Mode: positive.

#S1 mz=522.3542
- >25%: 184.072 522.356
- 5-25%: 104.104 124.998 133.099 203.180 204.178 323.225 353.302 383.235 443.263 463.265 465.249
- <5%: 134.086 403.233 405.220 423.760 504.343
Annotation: The ion is C26H53NO7P+. Class: Glycerophospholipids. Eluted at 6.1 min.
Peak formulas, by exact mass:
  124.998 = C2H6O4P+
  133.099 = C10H13+
  184.072 = C5H15NO4P+
  203.180 = C15H23+
  353.302 = C22H41O3+
  504.343 = C26H51NO6P+ (loss of H2O)
  522.356 = C26H53NO7P+ precursor

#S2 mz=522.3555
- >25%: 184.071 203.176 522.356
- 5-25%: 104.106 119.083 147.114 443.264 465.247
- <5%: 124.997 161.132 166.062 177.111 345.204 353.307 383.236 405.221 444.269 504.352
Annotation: lysophosphatidylcholine; LPC 18:1; C26H52NO7P; [M+H]+. Double-bond position and branching are not determined. Eluted at 6.1 min.
Peak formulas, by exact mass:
  104.106 = C5H14NO+
  119.083 = C9H11+
  147.114 = C11H15+
  161.132 = C12H17+
  166.062 = C5H13NO3P+
  184.071 = C5H15NO4P+
  203.176 = C15H23+
  522.356 = C26H53NO7P+ precursor

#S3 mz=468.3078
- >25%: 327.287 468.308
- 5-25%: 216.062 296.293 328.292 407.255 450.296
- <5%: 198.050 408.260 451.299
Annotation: Lipid: LPE 17:0 (C22H46NO7P, [M+H]+). The spectrum gives chain length, not branching or attachment site. Eluted at 6.2 min.
Peak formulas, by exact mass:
  296.293 = C19H38NO+
  327.287 = C20H39O3+
  407.255 = C20H40O6P+ (loss of C2H7NO)
  450.296 = C22H45NO6P+ (loss of H2O)
  468.308 = C22H47NO7P+ precursor

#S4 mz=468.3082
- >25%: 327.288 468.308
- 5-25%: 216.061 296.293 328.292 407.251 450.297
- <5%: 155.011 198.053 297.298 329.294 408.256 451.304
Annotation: Fragments are those of a lysophosphatidylethanolamine. Mass fits LPE 17:0, C22H46NO7P, as [M+H]+. Eluted at 6.2 min.
Peak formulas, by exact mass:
  216.061 = C5H15NO6P+
  296.293 = C19H38NO+
  327.288 = C20H39O3+
  407.251 = C20H40O6P+ (loss of C2H7NO)
  450.297 = C22H45NO6P+ (loss of H2O)
  468.308 = C22H47NO7P+ precursor

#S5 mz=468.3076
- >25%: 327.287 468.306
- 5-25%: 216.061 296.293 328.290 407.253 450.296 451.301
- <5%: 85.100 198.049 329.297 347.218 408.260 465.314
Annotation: LPE 17:0, C22H46NO7P, [M+H]+; lysophosphatidylethanolamine by its class-specific fragments. Eluted at 6.2 min.
Peak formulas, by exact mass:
  216.061 = C5H15NO6P+
  296.293 = C19H38NO+
  327.287 = C20H39O3+
  407.253 = C20H40O6P+ (loss of C2H7NO)
  450.296 = C22H45NO6P+ (loss of H2O)
  468.306 = C22H47NO7P+ precursor

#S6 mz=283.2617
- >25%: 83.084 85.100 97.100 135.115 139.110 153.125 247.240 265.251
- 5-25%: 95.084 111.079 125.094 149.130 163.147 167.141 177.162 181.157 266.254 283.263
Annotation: The ion is C18H35O2+. Eluted at 6.5 min.
Peak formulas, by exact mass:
  83.084 = C6H11+
  85.100 = C6H13+
  95.084 = C7H11+
  97.100 = C7H13+
  111.079 = C7H11O+
  125.094 = C8H13O+
  135.115 = C10H15+
  139.110 = C9H15O+
  149.130 = C11H17+
  153.125 = C10H17O+
  167.141 = C11H19O+
  181.157 = C12H21O+
  247.240 = C18H31+ (loss of 2 H2O)
  265.251 = C18H33O+ (loss of H2O)
  283.263 = C18H35O2+ precursor

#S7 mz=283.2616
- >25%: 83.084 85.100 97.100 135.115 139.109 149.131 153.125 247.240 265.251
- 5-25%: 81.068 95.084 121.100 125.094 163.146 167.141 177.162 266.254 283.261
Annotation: The ion is C18H35O2+. Eluted at 6.5 min.
Peak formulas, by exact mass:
  81.068 = C6H9+
  83.084 = C6H11+
  85.100 = C6H13+
  95.084 = C7H11+
  97.100 = C7H13+
  121.100 = C9H13+
  125.094 = C8H13O+
  135.115 = C10H15+
  139.109 = C9H15O+
  149.131 = C11H17+
  153.125 = C10H17O+
  167.141 = C11H19O+
  247.240 = C18H31+ (loss of 2 H2O)
  265.251 = C18H33O+ (loss of H2O)
  283.261 = C18H35O2+ precursor

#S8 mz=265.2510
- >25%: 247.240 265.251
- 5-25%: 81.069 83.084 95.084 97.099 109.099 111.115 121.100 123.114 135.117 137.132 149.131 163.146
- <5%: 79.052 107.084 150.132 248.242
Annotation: The ion is C18H33O+. Eluted at 6.5 min.
Peak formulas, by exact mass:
  79.052 = C6H7+
  81.069 = C6H9+
  83.084 = C6H11+
  95.084 = C7H11+
  107.084 = C8H11+
  109.099 = C8H13+
  111.115 = C8H15+
  121.100 = C9H13+
  135.117 = C10H15+
  137.132 = C10H17+
  149.131 = C11H17+
  163.146 = C12H19+
  247.240 = C18H31+ (loss of H2O)
  265.251 = C18H33O+ precursor

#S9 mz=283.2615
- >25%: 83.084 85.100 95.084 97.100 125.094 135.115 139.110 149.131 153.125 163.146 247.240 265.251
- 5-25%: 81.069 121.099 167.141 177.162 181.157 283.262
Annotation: The ion is C18H35O2+. Eluted at 6.5 min.
Peak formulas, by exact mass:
  81.069 = C6H9+
  83.084 = C6H11+
  85.100 = C6H13+
  95.084 = C7H11+
  97.100 = C7H13+
  121.099 = C9H13+
  125.094 = C8H13O+
  135.115 = C10H15+
  139.110 = C9H15O+
  149.131 = C11H17+
  153.125 = C10H17O+
  167.141 = C11H19O+
  181.157 = C12H21O+
  247.240 = C18H31+ (loss of 2 H2O)
  265.251 = C18H33O+ (loss of H2O)
  283.262 = C18H35O2+ precursor

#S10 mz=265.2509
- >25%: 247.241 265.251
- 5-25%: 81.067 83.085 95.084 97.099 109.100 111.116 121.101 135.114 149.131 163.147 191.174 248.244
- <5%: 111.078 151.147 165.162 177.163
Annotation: The ion is C18H33O+. Class: Fatty Acyls. Eluted at 6.5 min.
Peak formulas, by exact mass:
  83.085 = C6H11+
  95.084 = C7H11+
  109.100 = C8H13+
  111.116 = C8H15+
  121.101 = C9H13+
  135.114 = C10H15+
  149.131 = C11H17+
  151.147 = C11H19+
  163.147 = C12H19+
  165.162 = C12H21+
  177.163 = C13H21+ (loss of C5H12O)
  247.241 = C18H31+ (loss of H2O)
  265.251 = C18H33O+ precursor

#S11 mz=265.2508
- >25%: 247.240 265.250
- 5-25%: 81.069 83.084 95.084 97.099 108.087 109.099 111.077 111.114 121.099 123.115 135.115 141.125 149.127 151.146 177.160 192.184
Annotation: The ion is C18H33O+. Eluted at 6.5 min.
Peak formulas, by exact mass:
  81.069 = C6H9+
  83.084 = C6H11+
  95.084 = C7H11+
  97.099 = C7H13+
  109.099 = C8H13+
  111.114 = C8H15+
  121.099 = C9H13+
  123.115 = C9H15+
  135.115 = C10H15+
  141.125 = C9H17O+
  151.146 = C11H19+
  247.240 = C18H31+ (loss of H2O)
  265.250 = C18H33O+ precursor

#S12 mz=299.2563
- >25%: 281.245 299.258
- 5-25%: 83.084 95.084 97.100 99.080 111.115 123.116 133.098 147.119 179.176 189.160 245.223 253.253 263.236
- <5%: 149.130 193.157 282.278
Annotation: Level 3: related to FA 18:2;O, with +H2 (+2.0157 Da). Formula C18H34O3, [M+H]+. The scaffold is a hypothesis. Eluted at 6.6 min.
Peak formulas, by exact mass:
  83.084 = C6H11+
  95.084 = C7H11+
  97.100 = C7H13+
  99.080 = C6H11O+
  111.115 = C8H15+
  123.116 = C9H15+
  149.130 = C11H17+
  179.176 = C13H23+
  245.223 = C18H29+ (loss of 3 H2O)
  263.236 = C18H31O+ (loss of 2 H2O)
  281.245 = C18H33O2+ (loss of H2O)
  299.258 = C18H35O3+ precursor

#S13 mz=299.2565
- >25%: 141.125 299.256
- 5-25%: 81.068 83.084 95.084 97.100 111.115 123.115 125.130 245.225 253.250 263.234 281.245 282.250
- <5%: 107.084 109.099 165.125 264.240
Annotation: The ion is C18H35O3+. Class: Fatty Acyls. Eluted at 6.7 min.
Peak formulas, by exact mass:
  81.068 = C6H9+
  83.084 = C6H11+
  95.084 = C7H11+
  97.100 = C7H13+
  107.084 = C8H11+
  109.099 = C8H13+
  111.115 = C8H15+
  123.115 = C9H15+
  125.130 = C9H17+
  141.125 = C9H17O+
  245.225 = C18H29+ (loss of 3 H2O)
  253.250 = C17H33O+ (loss of CH2O2)
  263.234 = C18H31O+ (loss of 2 H2O)
  281.245 = C18H33O2+ (loss of H2O)
  299.256 = C18H35O3+ precursor

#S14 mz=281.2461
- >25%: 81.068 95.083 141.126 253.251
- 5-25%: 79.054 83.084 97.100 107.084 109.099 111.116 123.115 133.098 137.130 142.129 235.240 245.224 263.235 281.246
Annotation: The ion is C18H33O2+. Eluted at 6.7 min.
Peak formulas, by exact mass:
  79.054 = C6H7+
  81.068 = C6H9+
  83.084 = C6H11+
  97.100 = C7H13+
  107.084 = C8H11+
  109.099 = C8H13+
  111.116 = C8H15+
  123.115 = C9H15+
  137.130 = C10H17+
  141.126 = C9H17O+
  235.240 = C17H31+ (loss of CH2O2)
  245.224 = C18H29+ (loss of 2 H2O)
  253.251 = C17H33O+ (loss of CO)
  263.235 = C18H31O+ (loss of H2O)
  281.246 = C18H33O2+ precursor

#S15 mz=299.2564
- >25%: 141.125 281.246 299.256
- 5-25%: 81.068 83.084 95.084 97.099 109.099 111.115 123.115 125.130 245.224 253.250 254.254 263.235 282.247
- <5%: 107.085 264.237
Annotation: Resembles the [M+H]+ spectrum of FA 18:2 (m/z 281.2475); the precursor differs by +H2O. Ion formula C18H35O3+. The link is tentative. Eluted at 6.7 min.
Peak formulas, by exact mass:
  81.068 = C6H9+
  83.084 = C6H11+
  95.084 = C7H11+
  97.099 = C7H13+
  107.085 = C8H11+
  109.099 = C8H13+
  111.115 = C8H15+
  123.115 = C9H15+
  125.130 = C9H17+
  141.125 = C9H17O+
  245.224 = C18H29+ (loss of 3 H2O)
  263.235 = C18H31O+ (loss of 2 H2O)
  281.246 = C18H33O2+ (loss of H2O)
  299.256 = C18H35O3+ precursor

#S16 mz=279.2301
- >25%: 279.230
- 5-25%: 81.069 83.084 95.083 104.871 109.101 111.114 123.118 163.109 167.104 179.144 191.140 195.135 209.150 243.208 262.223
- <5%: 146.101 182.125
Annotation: The ion is C18H31O2+. Eluted at 7.0 min.
Peak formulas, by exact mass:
  81.069 = C6H9+
  83.084 = C6H11+
  95.083 = C7H11+
  109.101 = C8H13+
  163.109 = C11H15O+
  167.104 = C10H15O2+
  191.140 = C13H19O+ (loss of C5H12O)
  195.135 = C12H19O2+ (loss of C6H12)
  243.208 = C18H27+ (loss of 2 H2O)
  279.230 = C18H31O2+ precursor

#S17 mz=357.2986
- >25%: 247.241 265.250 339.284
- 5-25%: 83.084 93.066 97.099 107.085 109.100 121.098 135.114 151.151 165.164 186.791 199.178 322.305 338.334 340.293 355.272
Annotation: Ion C21H41O4+, likely [M+H]+ of C21H40O4; structure open. Class: Glycerolipids. Eluted at 7.2 min.
Peak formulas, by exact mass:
  83.084 = C6H11+
  107.085 = C8H11+
  109.100 = C8H13+
  247.241 = C18H31+
  265.250 = C18H33O+ (loss of C3H8O3)
  339.284 = C21H39O3+ (loss of H2O)

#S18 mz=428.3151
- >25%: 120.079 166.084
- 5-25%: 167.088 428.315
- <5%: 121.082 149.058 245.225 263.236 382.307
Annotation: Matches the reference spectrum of FA 18:2 amide of phenylalanine: C27H41NO3, ion [M+H]+. (N-acyl amide). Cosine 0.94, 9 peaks. Eluted at 7.3 min.
Peak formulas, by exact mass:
  120.079 = C8H10N+
  149.058 = C9H9O2+
  166.084 = C9H12NO2+
  245.225 = C18H29+
  263.236 = C18H31O+
  382.307 = C26H40NO+ (loss of CH2O2)
  428.315 = C27H42NO3+ precursor

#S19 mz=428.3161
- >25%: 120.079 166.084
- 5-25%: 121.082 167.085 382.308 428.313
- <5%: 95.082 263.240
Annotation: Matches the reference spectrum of FA 18:2 amide of phenylalanine: C27H41NO3, ion [M+H]+. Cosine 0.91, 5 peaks. Eluted at 7.3 min.
Peak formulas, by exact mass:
  120.079 = C8H10N+
  166.084 = C9H12NO2+
  382.308 = C26H40NO+ (loss of CH2O2)
  428.313 = C27H42NO3+ precursor

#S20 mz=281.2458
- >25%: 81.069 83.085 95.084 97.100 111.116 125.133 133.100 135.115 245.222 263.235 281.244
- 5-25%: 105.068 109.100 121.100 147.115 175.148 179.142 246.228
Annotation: Ion C18H33O2+, likely [M+H]+ of C18H32O2; structure open. Class: Fatty Acyls. Eluted at 7.3 min.
Peak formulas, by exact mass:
  81.069 = C6H9+
  83.085 = C6H11+
  95.084 = C7H11+
  97.100 = C7H13+
  105.068 = C8H9+
  109.100 = C8H13+
  111.116 = C8H15+
  121.100 = C9H13+
  133.100 = C10H13+
  135.115 = C10H15+
  147.115 = C11H15+
  179.142 = C12H19O+
  245.222 = C18H29+ (loss of 2 H2O)
  263.235 = C18H31O+ (loss of H2O)
  281.244 = C18H33O2+ precursor

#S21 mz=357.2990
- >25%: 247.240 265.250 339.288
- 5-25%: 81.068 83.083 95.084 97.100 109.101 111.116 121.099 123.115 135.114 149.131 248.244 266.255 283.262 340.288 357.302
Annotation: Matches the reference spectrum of MG 18:1: C21H40O4, ion [M+H]+. (monoacylglycerol). Eluted at 7.3 min.
Peak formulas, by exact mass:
  81.068 = C6H9+
  95.084 = C7H11+
  97.100 = C7H13+
  109.101 = C8H13+
  111.116 = C8H15+
  121.099 = C9H13+
  123.115 = C9H15+
  149.131 = C11H17+
  247.240 = C18H31+
  265.250 = C18H33O+ (loss of C3H8O3)
  283.262 = C18H35O2+ (loss of C3H6O2)
  339.288 = C21H39O3+ (loss of H2O)

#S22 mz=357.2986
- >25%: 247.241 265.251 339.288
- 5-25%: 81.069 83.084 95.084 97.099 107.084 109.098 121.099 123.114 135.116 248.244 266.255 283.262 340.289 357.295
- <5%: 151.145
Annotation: Lipid MG 18:1 (C21H40O4, [M+H]+), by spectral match. Double-bond position and branching are not determined. Belongs to monoacylglycerol. Eluted at 7.3 min.
Peak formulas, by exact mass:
  81.069 = C6H9+
  83.084 = C6H11+
  95.084 = C7H11+
  97.099 = C7H13+
  107.084 = C8H11+
  121.099 = C9H13+
  123.114 = C9H15+
  135.116 = C10H15+
  247.241 = C18H31+
  265.251 = C18H33O+ (loss of C3H8O3)
  283.262 = C18H35O2+ (loss of C3H6O2)
  339.288 = C21H39O3+ (loss of H2O)
  357.295 = C21H41O4+ precursor

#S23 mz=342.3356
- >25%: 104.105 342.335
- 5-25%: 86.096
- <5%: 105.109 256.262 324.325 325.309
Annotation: Ion C21H44NO2+, likely [M+H]+ of C21H43NO2; structure open. Eluted at 7.4 min.
Structure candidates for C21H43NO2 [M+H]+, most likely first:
  N-[(2R)-1-hydroxy-3-methylbutan-2-yl]hexadecanamide, CCCCCCCCCCCCCCCC(=O)NC(CO)C(C)C, p=0.30
  something else, p=0.70
Peak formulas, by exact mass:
  86.096 = C5H12N+
  104.105 = C5H14NO+
  342.335 = C21H44NO2+ precursor

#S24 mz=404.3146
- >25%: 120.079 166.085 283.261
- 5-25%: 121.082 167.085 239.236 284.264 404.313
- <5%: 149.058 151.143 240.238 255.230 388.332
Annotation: [M+H]+ of Phe-C16:0 (C25H41NO3); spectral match. C(CCCCCCCCCCCCC)CC(=O)NC(Cc1ccccc1)C(=O)O Chain isomers are possible. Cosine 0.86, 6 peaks. Eluted at 7.5 min.
Peak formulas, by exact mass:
  120.079 = C8H10N+
  149.058 = C9H9O2+
  166.085 = C9H12NO2+
  239.236 = C16H31O+
  283.261 = C18H35O2+
  404.313 = C25H42NO3+ precursor

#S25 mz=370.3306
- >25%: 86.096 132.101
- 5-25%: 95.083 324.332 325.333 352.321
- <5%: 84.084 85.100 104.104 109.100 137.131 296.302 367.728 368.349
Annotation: Ion C22H44NO3+, likely [M+H]+ of C22H43NO3; structure open. Eluted at 7.5 min.
Structure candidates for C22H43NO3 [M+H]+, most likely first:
  Leu-C16:0, CCCCCCCCCCCCCCCC(=O)NC(CC(C)C)C(=O)O, p=0.39
  N-Palmitoyl isoleucine, CCCCCCCCCCCCCCCC(=O)NC(C(=O)O)C(C)CC, p=0.15
  something else, p=0.46
Peak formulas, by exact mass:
  86.096 = C5H12N+
  95.083 = C7H11+
  132.101 = C6H14NO2+
  352.321 = C22H42NO2+ (loss of H2O)

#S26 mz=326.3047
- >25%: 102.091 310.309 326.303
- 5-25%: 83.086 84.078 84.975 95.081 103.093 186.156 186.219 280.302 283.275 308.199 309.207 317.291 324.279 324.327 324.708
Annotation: The ion is C20H40NO2+. Eluted at 7.6 min.
Structure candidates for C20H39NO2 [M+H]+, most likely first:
  N-(4-oxopentyl)pentadecanamide, CCCCCCCCCCCCCCC(=O)NCCCC(C)=O, p=0.11
  something else, p=0.89
Peak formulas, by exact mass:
  83.086 = C6H11+
  102.091 = C5H12NO+
  186.219 = C12H28N+
  326.303 = C20H40NO2+ precursor

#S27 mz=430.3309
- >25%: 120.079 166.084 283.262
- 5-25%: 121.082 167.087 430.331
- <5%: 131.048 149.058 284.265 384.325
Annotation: Lipid FA 18:1 amide of phenylalanine (C27H43NO3, [M+H]+), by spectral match. The chain is known only by its carbons and double bonds. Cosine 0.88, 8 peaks. Eluted at 7.6 min.
Peak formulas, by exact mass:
  120.079 = C8H10N+
  131.048 = C9H7O+
  149.058 = C9H9O2+
  166.084 = C9H12NO2+
  384.325 = C26H42NO+ (loss of CH2O2)
  430.331 = C27H44NO3+ precursor

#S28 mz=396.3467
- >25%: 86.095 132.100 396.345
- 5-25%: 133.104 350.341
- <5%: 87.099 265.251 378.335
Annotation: FA 18:1 amide of leucine, C24H45NO3, [M+H]+ (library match). Class: N-acyl amide. Eluted at 7.6 min.
Peak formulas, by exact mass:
  86.095 = C5H12N+
  132.100 = C6H14NO2+
  265.251 = C18H33O+
  350.341 = C23H44NO+ (loss of CH2O2)
  396.345 = C24H46NO3+ precursor

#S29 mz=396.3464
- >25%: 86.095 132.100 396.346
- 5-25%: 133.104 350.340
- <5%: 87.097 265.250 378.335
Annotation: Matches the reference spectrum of FA 18:1 amide of leucine: C24H45NO3, ion [M+H]+. Double-bond position and branching are not determined. Class: N-acyl amide. Eluted at 7.7 min.
Peak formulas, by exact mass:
  86.095 = C5H12N+
  132.100 = C6H14NO2+
  265.250 = C18H33O+
  350.340 = C23H44NO+ (loss of CH2O2)
  396.346 = C24H46NO3+ precursor

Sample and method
Organism or sample type: Homo sapiens
Acquired on: maXis impact HD
Study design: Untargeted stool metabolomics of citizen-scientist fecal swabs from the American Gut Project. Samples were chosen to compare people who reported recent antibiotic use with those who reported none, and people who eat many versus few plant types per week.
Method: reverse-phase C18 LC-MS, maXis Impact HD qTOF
Material: stool (fecal swab)
Extract: 90% ethanol-water
Project: American Gut Phase 1 - Metabolomics
